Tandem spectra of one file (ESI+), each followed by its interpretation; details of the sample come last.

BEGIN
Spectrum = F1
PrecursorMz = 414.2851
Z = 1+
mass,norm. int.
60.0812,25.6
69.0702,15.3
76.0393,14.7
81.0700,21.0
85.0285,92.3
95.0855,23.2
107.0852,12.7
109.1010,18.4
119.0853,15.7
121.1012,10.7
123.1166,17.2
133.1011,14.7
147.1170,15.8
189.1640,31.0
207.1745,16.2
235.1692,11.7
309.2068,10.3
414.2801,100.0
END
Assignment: Fragments are those of a acylcarnitine. Mass fits CAR 15:2;O2, C22H39NO6, as [M+H]+. Observed at 4.9 min.
Fragment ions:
  414.2801: precursor
  309.2068: C18H29O4+
  235.1692: C15H23O2+
  207.1745: C14H23O+
  189.1640: C14H21+
  147.1170: C11H15+
  133.1011: C10H13+
  123.1166: C9H15+
  121.1012: C9H13+
  119.0853: C9H11+
  109.1010: C8H13+
  107.0852: C8H11+
  95.0855: C7H11+
  85.0285: C4H5O2+
  81.0700: C6H9+
  76.0393: C2H6NO2+
  69.0702: C5H9+
  60.0812: C3H10N+

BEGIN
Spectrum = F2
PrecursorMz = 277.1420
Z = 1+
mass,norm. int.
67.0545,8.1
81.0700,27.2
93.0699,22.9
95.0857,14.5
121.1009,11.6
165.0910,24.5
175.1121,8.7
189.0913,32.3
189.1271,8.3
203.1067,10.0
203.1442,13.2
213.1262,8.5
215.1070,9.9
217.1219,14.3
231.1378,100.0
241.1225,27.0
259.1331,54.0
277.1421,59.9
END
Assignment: Ion C16H21O4+, likely [M+H]+ of C16H20O4; structure open. Observed at 5.0 min.
Fragment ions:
  277.1421: precursor
  259.1331: C16H19O3+
  241.1225: C16H17O2+
  231.1378: C15H19O2+
  217.1219: C14H17O2+
  215.1070: C14H15O2+
  203.1067: C13H15O2+
  189.1271: C13H17O+
  189.0913: C12H13O2+
  175.1121: C12H15O+
  165.0910: C10H13O2+
  121.1009: C9H13+
  95.0857: C7H11+
  93.0699: C7H9+
  81.0700: C6H9+
  67.0545: C5H7+
Ranked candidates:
  21% CC1=C(C)C(=O)C(CCC2(C)CCC(=O)O2)=C(C)C1=O as [M+H]+
  16% CC(=CCC1=C(C)C(=O)C(C)=C(C)C1=O)CCC(=O)O as [M+H]+
  7% Tocopheronic acid, CC1=C(C)C(=O)C(CCC(C)(O)CCC(=O)O)=C(C)C1=O as [M+H-H2O]+
  56% something else

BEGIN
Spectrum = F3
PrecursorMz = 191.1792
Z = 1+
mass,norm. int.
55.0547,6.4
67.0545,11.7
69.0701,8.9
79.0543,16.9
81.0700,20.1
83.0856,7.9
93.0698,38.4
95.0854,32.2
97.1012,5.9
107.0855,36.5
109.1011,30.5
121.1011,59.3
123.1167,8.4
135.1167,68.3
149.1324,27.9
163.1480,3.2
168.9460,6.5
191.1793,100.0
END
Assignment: Ion formula C14H23+; adduct and structure open. Observed at 4.7 min.
Fragment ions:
  191.1793: precursor
  163.1480: C12H19+
  149.1324: C11H17+
  135.1167: C10H15+
  123.1167: C9H15+
  121.1011: C9H13+
  109.1011: C8H13+
  107.0855: C8H11+
  97.1012: C7H13+
  95.0854: C7H11+
  93.0698: C7H9+
  83.0856: C6H11+
  81.0700: C6H9+
  79.0543: C6H7+
  69.0701: C5H9+
  67.0545: C5H7+
  55.0547: C4H7+

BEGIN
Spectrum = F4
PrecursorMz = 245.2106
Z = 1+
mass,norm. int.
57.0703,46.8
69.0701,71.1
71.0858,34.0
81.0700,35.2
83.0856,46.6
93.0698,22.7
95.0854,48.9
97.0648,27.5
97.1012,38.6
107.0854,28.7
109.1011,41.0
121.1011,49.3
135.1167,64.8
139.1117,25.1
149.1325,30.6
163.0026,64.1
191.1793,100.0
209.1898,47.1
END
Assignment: Ion C14H29O3+, likely [M+H]+ of C14H28O3; structure open. Class: Fatty Acyls. Observed at 4.8 min.
Fragment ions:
  209.1898: C14H25O+
  191.1793: C14H23+
  149.1325: C11H17+
  121.1011: C9H13+
  109.1011: C8H13+
  107.0854: C8H11+
  97.1012: C7H13+
  97.0648: C6H9O+
  95.0854: C7H11+
  93.0698: C7H9+
  83.0856: C6H11+
  81.0700: C6H9+
  71.0858: C5H11+
  69.0701: C5H9+
  57.0703: C4H9+
Ranked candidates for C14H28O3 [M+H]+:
  18% 14-hydroxytetradecanoate, O=C(O)CCCCCCCCCCCCCO
  6% hydroxytetradecanoate, CCCCCCCCCCCC(O)CC(=O)O
  76% something else

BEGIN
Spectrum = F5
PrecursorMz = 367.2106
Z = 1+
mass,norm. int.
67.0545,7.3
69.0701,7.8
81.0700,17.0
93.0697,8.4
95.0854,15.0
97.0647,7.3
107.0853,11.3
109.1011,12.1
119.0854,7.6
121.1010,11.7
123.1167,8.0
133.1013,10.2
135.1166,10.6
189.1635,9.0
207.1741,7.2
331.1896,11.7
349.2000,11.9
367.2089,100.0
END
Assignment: No annotation. Observed at 4.7 min.

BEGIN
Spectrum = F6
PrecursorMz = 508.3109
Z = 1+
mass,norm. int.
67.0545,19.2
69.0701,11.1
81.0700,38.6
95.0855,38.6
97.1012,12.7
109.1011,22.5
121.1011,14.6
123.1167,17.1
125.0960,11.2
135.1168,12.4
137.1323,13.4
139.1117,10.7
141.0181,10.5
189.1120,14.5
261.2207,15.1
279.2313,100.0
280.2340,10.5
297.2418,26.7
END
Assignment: Ion C24H46NO10+, likely [M+NH4]+ of C24H42O10; structure open. Class: Fatty Acyls. Observed at 4.8 min.
Fragment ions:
  297.2418: C18H33O3+
  279.2313: C18H31O2+
  261.2207: C18H29O+
  189.1120: C9H17O4+
  141.0181: C6H5O4+
  139.1117: C9H15O+
  137.1323: C10H17+
  135.1168: C10H15+
  125.0960: C8H13O+
  123.1167: C9H15+
  121.1011: C9H13+
  109.1011: C8H13+
  97.1012: C7H13+
  95.0855: C7H11+
  81.0700: C6H9+
  69.0701: C5H9+
  67.0545: C5H7+
Ranked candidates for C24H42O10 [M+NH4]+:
  11% 12-Hydroxy-13-O-glucuronoside-octadec-9Z-enoate, CCCCCC(O)C(CC=CCCCCCCCC(=O)O)OC1OC(C(=O)O)C(O)C(O)C1O
  11% 12-O-Glucuronoside-13-hydroxyoctadec-9Z-enoate, CCCCCC(OC1OC(C(=O)O)C(O)C(O)C1O)C(O)CC=CCCCCCCCC(=O)O
  6% 9-Hydroxy-10-O-glucuronoside-12Z-octadecenoate, CCCCCC=CCC(OC1OC(C(=O)O)C(O)C(O)C1O)C(O)CCCCCCCC(=O)O
  4% 10-Hydroxy-octadec-12Z-enoate-9-glucuronide, CCCCCC=CCC(O)C(CCCCCCCC(=O)O)OC1OC(C(=O)O)C(O)C(O)C1O
  68% something else

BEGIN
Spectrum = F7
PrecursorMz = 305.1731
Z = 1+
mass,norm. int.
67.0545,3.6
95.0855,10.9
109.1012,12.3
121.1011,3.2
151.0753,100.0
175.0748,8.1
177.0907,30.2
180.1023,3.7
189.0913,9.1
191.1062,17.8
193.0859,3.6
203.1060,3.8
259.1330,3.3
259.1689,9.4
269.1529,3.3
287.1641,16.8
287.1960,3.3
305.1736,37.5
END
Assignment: Ion formula C18H25O4+; adduct and structure open. Class: Benzopyrans. Observed at 5.0 min.
Fragment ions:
  305.1736: precursor
  287.1641: C18H23O3+
  259.1689: C17H23O2+
  191.1062: C12H15O2+
  189.0913: C12H13O2+
  177.0907: C11H13O2+
  175.0748: C11H11O2+
  151.0753: C9H11O2+
  109.1012: C8H13+
  95.0855: C7H11+

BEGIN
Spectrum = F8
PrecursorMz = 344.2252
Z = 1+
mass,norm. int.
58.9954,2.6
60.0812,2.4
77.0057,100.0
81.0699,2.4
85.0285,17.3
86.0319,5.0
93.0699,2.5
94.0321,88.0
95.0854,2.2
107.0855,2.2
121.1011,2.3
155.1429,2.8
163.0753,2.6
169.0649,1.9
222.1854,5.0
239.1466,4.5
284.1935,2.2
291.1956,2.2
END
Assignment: Ion formula C18H34NO3S+; adduct and structure open. Observed at 4.8 min.
Fragment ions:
  239.1466: C14H23OS+
  222.1854: C14H24NO+
  94.0321: C2H8NOS+
  85.0285: C4H5O2+
  77.0057: C2H5OS+

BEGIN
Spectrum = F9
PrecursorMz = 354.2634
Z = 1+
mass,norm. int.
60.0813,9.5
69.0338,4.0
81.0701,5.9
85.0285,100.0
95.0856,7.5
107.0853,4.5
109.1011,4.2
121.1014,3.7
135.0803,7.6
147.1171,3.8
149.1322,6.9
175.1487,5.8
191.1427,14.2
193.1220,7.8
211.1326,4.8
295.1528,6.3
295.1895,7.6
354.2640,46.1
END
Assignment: [M+H]+ of CAR 13:2, C20H35NO4 (rule-based lipid annotation). Observed at 4.9 min.
Fragment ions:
  354.2640: precursor
  295.1895: C17H27O4+
  211.1326: C12H19O3+
  193.1220: C12H17O2+
  191.1427: C13H19O+
  175.1487: C13H19+
  149.1322: C11H17+
  135.0803: C9H11O+
  109.1011: C8H13+
  107.0853: C8H11+
  95.0856: C7H11+
  85.0285: C4H5O2+
  81.0701: C6H9+
  69.0338: C4H5O+
  60.0813: C3H10N+

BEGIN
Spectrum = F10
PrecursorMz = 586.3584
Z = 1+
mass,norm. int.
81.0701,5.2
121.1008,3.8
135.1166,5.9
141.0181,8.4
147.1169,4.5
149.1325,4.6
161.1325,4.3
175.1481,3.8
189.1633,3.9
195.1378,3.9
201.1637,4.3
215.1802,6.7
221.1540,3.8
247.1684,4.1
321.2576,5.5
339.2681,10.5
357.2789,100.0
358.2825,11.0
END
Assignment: Ion C30H52NO10+, likely [M+NH4]+ of C30H48O10; structure open. Class: Steroids and steroid derivatives. Observed at 5.0 min.
Fragment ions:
  357.2789: C24H37O2+
  321.2576: C24H33+
  247.1684: C16H23O2+
  215.1802: C16H23+
  201.1637: C15H21+
  161.1325: C12H17+
  149.1325: C11H17+
  147.1169: C11H15+
  141.0181: C6H5O4+
  135.1166: C10H15+
  81.0701: C6H9+
Ranked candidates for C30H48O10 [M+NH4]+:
  14% CC(CCC(=O)O)C1CCC2C3C(O)CC4CC(OC5OC(C(=O)O)C(O)C(O)C5O)CCC4(C)C3CCC12C
  11% chenodeoxycholoyl-24-O-(beta-glucuronate), CC(CCC(=O)OC1OC(C(=O)O)C(O)C(O)C1O)C1CCC2C3C(O)CC4CC(O)CCC4(C)C3CCC12C
  6% hyodeoxycholate 6-O-(beta-glucuronate), CC(CCC(=O)O)C1CCC2C3CC(OC4OC(C(=O)O)C(O)C(O)C4O)C4CC(O)CCC4(C)C3CCC12C
  5% deoxycholic acid 3-glucuronide, CC(CCC(=O)O)C1CCC2C3CCC4CC(OC5OC(C(=O)O)C(O)C(O)C5O)CCC4(C)C3CC(O)C12C
  64% something else

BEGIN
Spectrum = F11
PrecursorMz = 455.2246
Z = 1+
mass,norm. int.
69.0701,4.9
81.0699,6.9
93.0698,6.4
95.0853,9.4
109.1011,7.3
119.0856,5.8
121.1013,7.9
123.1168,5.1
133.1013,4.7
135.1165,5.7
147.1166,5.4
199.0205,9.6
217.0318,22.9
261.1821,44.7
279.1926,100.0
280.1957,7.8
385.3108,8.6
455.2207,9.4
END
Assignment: Ion formula C21H36NaO9+; adduct and structure open. Observed at 4.8 min.
Fragment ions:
  455.2207: precursor
  279.1926: C15H28NaO3+
  261.1821: C15H26NaO2+
  217.0318: C6H10NaO7+
  199.0205: C6H8NaO6+
  147.1166: C11H15+
  135.1165: C10H15+
  133.1013: C10H13+
  123.1168: C9H15+
  121.1013: C9H13+
  119.0856: C9H11+
  109.1011: C8H13+
  95.0853: C7H11+
  93.0698: C7H9+
  81.0699: C6H9+
  69.0701: C5H9+

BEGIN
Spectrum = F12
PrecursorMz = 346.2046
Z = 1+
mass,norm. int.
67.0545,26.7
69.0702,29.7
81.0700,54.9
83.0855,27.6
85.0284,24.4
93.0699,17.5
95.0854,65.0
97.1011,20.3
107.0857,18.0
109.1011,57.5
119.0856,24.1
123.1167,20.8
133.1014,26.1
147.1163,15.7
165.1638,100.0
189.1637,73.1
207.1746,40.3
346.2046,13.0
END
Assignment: Ion formula C17H32NO4S+; adduct and structure open. Observed at 5.0 min.
Fragment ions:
  346.2046: precursor
  207.1746: C14H23O+
  189.1637: C14H21+
  165.1638: C12H21+
  147.1163: C11H15+
  133.1014: C10H13+
  123.1167: C9H15+
  119.0856: C9H11+
  109.1011: C8H13+
  107.0857: C8H11+
  97.1011: C7H13+
  95.0854: C7H11+
  93.0699: C7H9+
  85.0284: C4H5O2+
  83.0855: C6H11+
  81.0700: C6H9+
  69.0702: C5H9+
  67.0545: C5H7+

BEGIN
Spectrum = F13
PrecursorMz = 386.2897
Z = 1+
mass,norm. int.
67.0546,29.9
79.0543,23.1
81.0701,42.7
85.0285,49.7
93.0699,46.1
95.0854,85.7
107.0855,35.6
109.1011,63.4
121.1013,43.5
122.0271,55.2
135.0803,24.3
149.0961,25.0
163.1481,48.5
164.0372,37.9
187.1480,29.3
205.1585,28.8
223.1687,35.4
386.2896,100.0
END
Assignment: Lipid: CAR 14:1;O (C21H39NO5, [M+H]+). Only the carbons, unsaturation and extra oxygens of the chain are known. Observed at 4.8 min.
Fragment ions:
  386.2896: precursor
  223.1687: C14H23O2+
  205.1585: C14H21O+
  187.1480: C14H19+
  163.1481: C12H19+
  149.0961: C10H13O+
  135.0803: C9H11O+
  121.1013: C9H13+
  109.1011: C8H13+
  107.0855: C8H11+
  95.0854: C7H11+
  93.0699: C7H9+
  85.0285: C4H5O2+
  81.0701: C6H9+
  79.0543: C6H7+
  67.0546: C5H7+

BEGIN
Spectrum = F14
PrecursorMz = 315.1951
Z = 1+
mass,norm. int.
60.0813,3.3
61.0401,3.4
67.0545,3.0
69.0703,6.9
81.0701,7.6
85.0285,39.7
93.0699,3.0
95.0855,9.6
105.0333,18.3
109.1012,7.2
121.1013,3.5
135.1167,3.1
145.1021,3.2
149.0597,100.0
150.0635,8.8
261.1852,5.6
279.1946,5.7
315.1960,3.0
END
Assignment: Ion formula C20H27O3+; adduct and structure open. Observed at 4.9 min.
Fragment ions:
  315.1960: precursor
  261.1852: C17H25O2+
  149.0597: C9H9O2+
  109.1012: C8H13+
  105.0333: C7H5O+
  95.0855: C7H11+
  85.0285: C4H5O2+
  81.0701: C6H9+
  69.0703: C5H9+

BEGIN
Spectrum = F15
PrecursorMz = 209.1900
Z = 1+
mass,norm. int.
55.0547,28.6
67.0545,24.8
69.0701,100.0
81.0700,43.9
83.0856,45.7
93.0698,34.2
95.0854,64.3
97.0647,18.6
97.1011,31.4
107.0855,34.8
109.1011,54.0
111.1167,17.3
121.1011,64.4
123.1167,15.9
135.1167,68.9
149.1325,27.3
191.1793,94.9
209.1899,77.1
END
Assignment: Ion formula C14H25O+; adduct and structure open. Class: Fatty Acyls. Observed at 4.7 min.
Fragment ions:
  209.1899: precursor
  191.1793: C14H23+
  149.1325: C11H17+
  135.1167: C10H15+
  123.1167: C9H15+
  121.1011: C9H13+
  111.1167: C8H15+
  109.1011: C8H13+
  107.0855: C8H11+
  97.1011: C7H13+
  97.0647: C6H9O+
  95.0854: C7H11+
  93.0698: C7H9+
  83.0856: C6H11+
  81.0700: C6H9+
  69.0701: C5H9+
  67.0545: C5H7+
  55.0547: C4H7+

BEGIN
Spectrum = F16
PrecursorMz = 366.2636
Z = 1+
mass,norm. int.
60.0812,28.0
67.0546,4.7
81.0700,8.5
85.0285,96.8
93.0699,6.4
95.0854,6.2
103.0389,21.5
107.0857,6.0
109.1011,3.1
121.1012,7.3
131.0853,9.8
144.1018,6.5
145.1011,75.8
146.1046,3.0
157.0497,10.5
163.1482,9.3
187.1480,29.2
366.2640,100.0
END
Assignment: acylcarnitine; CAR 14:3; C21H35NO4; [M+H]+. Observed at 4.9 min.
Fragment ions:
  366.2640: precursor
  187.1480: C14H19+
  163.1482: C12H19+
  157.0497: C7H9O4+
  145.1011: C11H13+
  144.1018: C7H14NO2+
  131.0853: C10H11+
  121.1012: C9H13+
  107.0857: C8H11+
  103.0389: C4H7O3+
  95.0854: C7H11+
  93.0699: C7H9+
  85.0285: C4H5O2+
  81.0700: C6H9+
  67.0546: C5H7+
  60.0812: C3H10N+

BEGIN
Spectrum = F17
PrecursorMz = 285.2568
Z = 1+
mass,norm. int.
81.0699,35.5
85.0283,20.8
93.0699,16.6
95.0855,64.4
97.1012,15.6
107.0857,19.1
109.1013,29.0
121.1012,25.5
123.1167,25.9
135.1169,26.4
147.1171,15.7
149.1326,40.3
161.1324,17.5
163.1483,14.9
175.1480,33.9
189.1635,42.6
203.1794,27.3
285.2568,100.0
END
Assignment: Ion formula C21H33+; adduct and structure open. Observed at 4.8 min.
Fragment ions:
  285.2568: precursor
  203.1794: C15H23+
  189.1635: C14H21+
  175.1480: C13H19+
  163.1483: C12H19+
  161.1324: C12H17+
  149.1326: C11H17+
  147.1171: C11H15+
  135.1169: C10H15+
  123.1167: C9H15+
  121.1012: C9H13+
  109.1013: C8H13+
  107.0857: C8H11+
  97.1012: C7H13+
  95.0855: C7H11+
  93.0699: C7H9+
  81.0699: C6H9+
Ranked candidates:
  46% pregnanediol, CC(O)C1CCC2C3CCC4CC(O)CCC4(C)C3CCC12C as [M+H-2H2O]+
  4% 5alpha-pregnene-3beta-ol, C=CC1CCC2C3CCC4CC(O)CCC4(C)C3CCC12C as [M+H-H2O]+
  50% something else

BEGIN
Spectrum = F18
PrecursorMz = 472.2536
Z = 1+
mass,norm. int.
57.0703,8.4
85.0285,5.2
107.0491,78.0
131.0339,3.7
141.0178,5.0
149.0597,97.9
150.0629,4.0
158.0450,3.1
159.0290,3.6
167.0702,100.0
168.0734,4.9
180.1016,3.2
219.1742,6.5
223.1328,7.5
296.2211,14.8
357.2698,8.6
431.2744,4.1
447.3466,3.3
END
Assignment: Ion C23H38NO9+, likely [M+NH4]+ of C23H34O9; structure open. Observed at 4.9 min.
Fragment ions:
  296.2211: C17H30NO3+
  223.1328: C13H19O3+
  219.1742: C15H23O+
  167.0702: C9H11O3+
  149.0597: C9H9O2+
  141.0178: C6H5O4+
  107.0491: C7H7O+
  85.0285: C4H5O2+
  57.0703: C4H9+
Ranked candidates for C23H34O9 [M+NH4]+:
  19% CC(C)(C)c1cc(CCC(=O)OC2OC(C(=O)O)C(O)C(O)C2O)cc(C(C)(C)C)c1O (in silico)
  81% something else

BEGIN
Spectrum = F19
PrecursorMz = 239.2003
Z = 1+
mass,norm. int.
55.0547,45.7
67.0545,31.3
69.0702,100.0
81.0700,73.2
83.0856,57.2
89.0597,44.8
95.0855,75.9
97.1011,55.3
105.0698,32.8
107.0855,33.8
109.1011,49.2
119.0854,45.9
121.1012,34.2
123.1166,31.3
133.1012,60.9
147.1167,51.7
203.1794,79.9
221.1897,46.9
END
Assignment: Ion formula C15H27O2+; adduct and structure open. Observed at 4.8 min.
Fragment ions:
  221.1897: C15H25O+
  203.1794: C15H23+
  123.1166: C9H15+
  121.1012: C9H13+
  119.0854: C9H11+
  109.1011: C8H13+
  107.0855: C8H11+
  105.0698: C8H9+
  97.1011: C7H13+
  95.0855: C7H11+
  83.0856: C6H11+
  81.0700: C6H9+
  69.0702: C5H9+
  67.0545: C5H7+
  55.0547: C4H7+

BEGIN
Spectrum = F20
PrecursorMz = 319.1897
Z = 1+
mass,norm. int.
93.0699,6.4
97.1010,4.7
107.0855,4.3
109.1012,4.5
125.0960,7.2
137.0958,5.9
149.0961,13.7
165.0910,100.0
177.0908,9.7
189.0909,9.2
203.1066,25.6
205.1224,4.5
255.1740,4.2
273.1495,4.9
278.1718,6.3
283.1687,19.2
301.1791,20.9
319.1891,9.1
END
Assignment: Ion formula C19H27O4+; adduct and structure open. Observed at 4.9 min.
Fragment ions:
  319.1891: precursor
  301.1791: C19H25O3+
  283.1687: C19H23O2+
  273.1495: C17H21O3+
  255.1740: C18H23O+
  205.1224: C13H17O2+
  203.1066: C13H15O2+
  189.0909: C12H13O2+
  177.0908: C11H13O2+
  165.0910: C10H13O2+
  149.0961: C10H13O+
  137.0958: C9H13O+
  125.0960: C8H13O+
  109.1012: C8H13+
  107.0855: C8H11+
  97.1010: C7H13+
  93.0699: C7H9+

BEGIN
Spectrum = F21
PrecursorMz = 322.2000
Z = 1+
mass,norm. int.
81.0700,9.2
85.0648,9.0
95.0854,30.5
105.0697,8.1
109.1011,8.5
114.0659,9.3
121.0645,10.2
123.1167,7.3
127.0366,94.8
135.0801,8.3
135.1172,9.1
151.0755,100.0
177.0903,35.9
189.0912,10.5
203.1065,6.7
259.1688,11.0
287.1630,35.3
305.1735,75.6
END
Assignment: Ion C18H28NO4+, likely [M+NH4]+ of C18H24O4; structure open. Observed at 5.0 min.
Fragment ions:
  305.1735: C18H25O4+
  287.1630: C18H23O3+
  259.1688: C17H23O2+
  203.1065: C13H15O2+
  189.0912: C12H13O2+
  177.0903: C11H13O2+
  151.0755: C9H11O2+
  135.1172: C10H15+
  135.0801: C9H11O+
  123.1167: C9H15+
  121.0645: C8H9O+
  109.1011: C8H13+
  105.0697: C8H9+
  95.0854: C7H11+
  85.0648: C5H9O+
  81.0700: C6H9+
Ranked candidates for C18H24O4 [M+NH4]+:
  15% CC(=CCCC1(C)CCc2cc(O)c(C)c(C)c2O1)C(=O)O (in silico)
  85% something else

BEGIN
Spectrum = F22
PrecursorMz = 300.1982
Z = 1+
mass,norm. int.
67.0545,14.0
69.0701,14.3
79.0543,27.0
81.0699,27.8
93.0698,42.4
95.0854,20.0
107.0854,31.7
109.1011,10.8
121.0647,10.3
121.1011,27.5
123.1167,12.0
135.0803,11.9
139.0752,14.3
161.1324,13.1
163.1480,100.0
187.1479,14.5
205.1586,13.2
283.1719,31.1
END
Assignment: Ion formula C16H30NO2S+; adduct and structure open. Observed at 4.8 min.
Fragment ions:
  283.1719: C16H27O2S+
  205.1586: C14H21O+
  187.1479: C14H19+
  163.1480: C12H19+
  161.1324: C12H17+
  139.0752: C8H11O2+
  135.0803: C9H11O+
  123.1167: C9H15+
  121.1011: C9H13+
  121.0647: C8H9O+
  109.1011: C8H13+
  107.0854: C8H11+
  95.0854: C7H11+
  93.0698: C7H9+
  81.0699: C6H9+
  79.0543: C6H7+
  69.0701: C5H9+
  67.0545: C5H7+

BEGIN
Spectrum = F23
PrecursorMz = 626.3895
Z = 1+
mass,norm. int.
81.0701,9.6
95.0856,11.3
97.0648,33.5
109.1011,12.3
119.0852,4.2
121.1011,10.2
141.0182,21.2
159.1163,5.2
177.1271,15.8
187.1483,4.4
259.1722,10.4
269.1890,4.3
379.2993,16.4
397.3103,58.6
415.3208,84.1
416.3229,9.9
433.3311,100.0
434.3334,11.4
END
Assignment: Ion C33H56NO10+, likely [M+NH4]+ of C33H52O10; structure open. Observed at 4.8 min.
Fragment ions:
  433.3311: C27H45O4+
  415.3208: C27H43O3+
  397.3103: C27H41O2+
  269.1890: C19H25O+
  187.1483: C14H19+
  177.1271: C12H17O+
  159.1163: C12H15+
  141.0182: C6H5O4+
  121.1011: C9H13+
  119.0852: C9H11+
  109.1011: C8H13+
  97.0648: C6H9O+
  95.0856: C7H11+
  81.0701: C6H9+

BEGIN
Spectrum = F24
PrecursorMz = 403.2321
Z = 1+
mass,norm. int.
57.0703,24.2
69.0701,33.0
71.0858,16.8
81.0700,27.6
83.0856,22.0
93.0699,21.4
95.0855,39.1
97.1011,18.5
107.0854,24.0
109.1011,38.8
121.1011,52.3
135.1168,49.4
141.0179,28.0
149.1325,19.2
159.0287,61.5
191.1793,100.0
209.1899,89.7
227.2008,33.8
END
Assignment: Ion formula C20H35O8+; adduct and structure open. Observed at 4.7 min.
Fragment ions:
  227.2008: C14H27O2+
  209.1899: C14H25O+
  191.1793: C14H23+
  159.0287: C6H7O5+
  149.1325: C11H17+
  141.0179: C6H5O4+
  135.1168: C10H15+
  121.1011: C9H13+
  109.1011: C8H13+
  107.0854: C8H11+
  97.1011: C7H13+
  95.0855: C7H11+
  93.0699: C7H9+
  83.0856: C6H11+
  81.0700: C6H9+
  71.0858: C5H11+
  69.0701: C5H9+
  57.0703: C4H9+

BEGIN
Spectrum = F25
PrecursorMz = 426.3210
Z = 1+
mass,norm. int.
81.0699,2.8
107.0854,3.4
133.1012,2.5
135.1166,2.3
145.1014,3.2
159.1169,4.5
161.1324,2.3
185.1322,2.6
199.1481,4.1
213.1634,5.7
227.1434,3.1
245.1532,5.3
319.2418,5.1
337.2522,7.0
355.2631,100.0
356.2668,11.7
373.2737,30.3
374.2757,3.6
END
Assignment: Neutral formula C24H40O5 ([M+NH4]+); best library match cholic acid, SMILES CC(CCC(=O)O)C1CCC2C3C(O)CC4CC(O)CCC4(C)C3CC(O)C12C. Observed at 4.9 min.
Fragment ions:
  373.2737: C24H37O3+
  355.2631: C24H35O2+
  337.2522: C24H33O+
  227.1434: C16H19O+
  213.1634: C16H21+
  199.1481: C15H19+
  185.1322: C14H17+
  161.1324: C12H17+
  159.1169: C12H15+
  145.1014: C11H13+
  135.1166: C10H15+
  133.1012: C10H13+
  107.0854: C8H11+
  81.0699: C6H9+

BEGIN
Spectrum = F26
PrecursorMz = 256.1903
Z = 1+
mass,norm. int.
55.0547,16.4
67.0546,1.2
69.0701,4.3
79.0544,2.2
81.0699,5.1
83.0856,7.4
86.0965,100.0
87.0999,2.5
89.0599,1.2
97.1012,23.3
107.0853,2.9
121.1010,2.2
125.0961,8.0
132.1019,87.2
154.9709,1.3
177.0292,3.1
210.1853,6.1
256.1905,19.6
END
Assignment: Ion C14H26NO3+, likely [M+H]+ of C14H25NO3; structure open. Observed at 4.9 min.
Fragment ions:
  256.1905: precursor
  210.1853: C13H24NO+
  132.1019: C6H14NO2+
  125.0961: C8H13O+
  97.1012: C7H13+
  86.0965: C5H12N+
  83.0856: C6H11+
  81.0699: C6H9+
  69.0701: C5H9+
  55.0547: C4H7+

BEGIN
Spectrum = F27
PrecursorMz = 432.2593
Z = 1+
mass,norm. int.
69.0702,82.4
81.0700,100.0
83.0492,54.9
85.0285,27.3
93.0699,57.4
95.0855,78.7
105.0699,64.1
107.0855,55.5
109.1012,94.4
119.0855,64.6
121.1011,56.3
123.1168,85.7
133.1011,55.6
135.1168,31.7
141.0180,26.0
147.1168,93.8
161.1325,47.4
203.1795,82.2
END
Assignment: Ion C21H38NO8+, likely [M+NH4]+ of C21H34O8; structure open. Observed at 4.9 min.
Fragment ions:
  203.1795: C15H23+
  161.1325: C12H17+
  147.1168: C11H15+
  141.0180: C6H5O4+
  135.1168: C10H15+
  133.1011: C10H13+
  123.1168: C9H15+
  121.1011: C9H13+
  119.0855: C9H11+
  109.1012: C8H13+
  107.0855: C8H11+
  105.0699: C8H9+
  95.0855: C7H11+
  93.0699: C7H9+
  85.0285: C4H5O2+
  83.0492: C5H7O+
  81.0700: C6H9+
  69.0702: C5H9+

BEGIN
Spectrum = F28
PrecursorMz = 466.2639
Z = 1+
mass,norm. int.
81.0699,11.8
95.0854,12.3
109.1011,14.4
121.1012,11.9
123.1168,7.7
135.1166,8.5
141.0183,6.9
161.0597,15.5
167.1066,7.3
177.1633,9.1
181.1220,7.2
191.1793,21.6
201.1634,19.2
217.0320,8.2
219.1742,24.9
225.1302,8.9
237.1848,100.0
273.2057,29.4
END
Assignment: Ion C21H40NO10+, likely [M+NH4]+ of C21H36O10; structure open. Observed at 4.8 min.
Fragment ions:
  273.2057: C15H29O4+
  237.1848: C15H25O2+
  219.1742: C15H23O+
  201.1634: C15H21+
  191.1793: C14H23+
  181.1220: C11H17O2+
  177.1633: C13H21+
  167.1066: C10H15O2+
  161.0597: C10H9O2+
  141.0183: C6H5O4+
  135.1166: C10H15+
  123.1168: C9H15+
  121.1012: C9H13+
  109.1011: C8H13+
  95.0854: C7H11+
  81.0699: C6H9+

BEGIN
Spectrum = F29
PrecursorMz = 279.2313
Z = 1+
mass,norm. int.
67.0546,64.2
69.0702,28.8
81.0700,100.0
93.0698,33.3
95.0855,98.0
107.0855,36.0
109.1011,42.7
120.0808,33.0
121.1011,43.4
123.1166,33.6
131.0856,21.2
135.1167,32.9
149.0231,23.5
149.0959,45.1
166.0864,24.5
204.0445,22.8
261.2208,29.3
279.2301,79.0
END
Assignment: Level 4: C18H31O2+. Observed at 4.9 min.
Fragment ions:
  279.2301: precursor
  261.2208: C18H29O+
  149.0959: C10H13O+
  135.1167: C10H15+
  131.0856: C10H11+
  123.1166: C9H15+
  121.1011: C9H13+
  109.1011: C8H13+
  107.0855: C8H11+
  95.0855: C7H11+
  93.0698: C7H9+
  81.0700: C6H9+
  69.0702: C5H9+
  67.0546: C5H7+

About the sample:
Organism or sample type: Homo sapiens
Instrument: Q Exactive
Material: urine
Method: C18 RP-UHPLC, positive mode, Q Exactive
Title: IIN - Seed Urine Data
Repository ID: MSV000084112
